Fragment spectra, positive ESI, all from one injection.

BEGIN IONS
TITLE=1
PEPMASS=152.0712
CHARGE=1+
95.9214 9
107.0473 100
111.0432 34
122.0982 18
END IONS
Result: Ion formula C8H10NO2+; adduct and structure open. Observed at 4.0 min.
Assigned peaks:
  107.0473: C7H7O+ (CH3NO lost)
  111.0432: C6H7O2+ (C2H3N lost)

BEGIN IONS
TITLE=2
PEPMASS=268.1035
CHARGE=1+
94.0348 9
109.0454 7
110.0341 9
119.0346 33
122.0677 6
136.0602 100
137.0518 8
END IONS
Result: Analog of 1-Methyladenosine (Cn1cnc2c(ncn2C2OC(CO)C(O)C2O)c1=N); mass difference -14.0157, -CH2. That gives C10H13N5O4 ([M+H]+). Treat the relationship as a lead only. Observed at 2.6 min.

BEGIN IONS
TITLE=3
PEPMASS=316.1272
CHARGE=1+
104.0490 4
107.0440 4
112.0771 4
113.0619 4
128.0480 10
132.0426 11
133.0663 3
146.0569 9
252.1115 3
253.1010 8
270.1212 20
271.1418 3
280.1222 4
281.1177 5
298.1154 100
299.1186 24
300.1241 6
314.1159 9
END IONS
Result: Likely formula C16H17N3O4 ([M+H]+, ion C16H18N3O4+). Observed at 6.6 min.
Assigned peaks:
  104.0490: C7H6N+
  128.0480: C9H6N+
  132.0426: C8H6NO+
  270.1212: C15H16N3O2+ (CH2O2 lost)
  298.1154: C16H16N3O3+ (H2O lost)
Ranked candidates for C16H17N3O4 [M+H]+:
  Asperochramide D, O=C1NC(CC2(O)C(=O)Nc3ccccc32)C(=O)N2CCCC12: 0.19
  O=C1C2CCCN2C(=O)C2(O)CC3(O)c4ccccc4NC3N12 (in silico): 0.03
  O=C1C2C(O)C3(O)c4ccccc4NC3N2C(=O)C2CCCN12 (in silico): 0.03
  not listed: 0.75

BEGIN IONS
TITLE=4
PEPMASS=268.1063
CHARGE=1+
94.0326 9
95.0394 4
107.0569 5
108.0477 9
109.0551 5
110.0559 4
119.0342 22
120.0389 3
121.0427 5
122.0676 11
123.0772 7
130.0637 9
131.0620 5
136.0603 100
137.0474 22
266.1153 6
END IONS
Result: Likely formula C10H13N5O4 ([M+H]+, ion C10H14N5O4+). Observed at 2.0 min.
Ranked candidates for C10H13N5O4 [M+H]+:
  Adenosine, Nc1ncnc2c1ncn2C1OC(CO)C(O)C1O: 0.10
  2-(hydroxymethyl)-5-(2-imino-1H-purin-9-yl)oxolane-3,4-diol, N=c1nc2c(c[nH]1)ncn2C1OC(CO)C(O)C1O: 0.04
  not listed: 0.86

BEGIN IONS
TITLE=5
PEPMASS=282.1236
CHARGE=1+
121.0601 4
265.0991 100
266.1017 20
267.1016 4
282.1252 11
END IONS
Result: Ion formula C16H16N3O2+; adduct and structure open. Observed at 6.3 min.
Assigned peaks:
  265.0991: C16H13N2O2+ (NH3 lost)
  282.1252: precursor

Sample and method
Species: Bacteria (unidentified marine isolate)
Instrument: micrOTOF-Q II
Sample: material: bacterial culture extract; method: C18 reverse phase, ESI positive, micrOTOF-Q II; insecticidal activity class: C; medium: A1 liquid medium; extract: ethyl acetate
Data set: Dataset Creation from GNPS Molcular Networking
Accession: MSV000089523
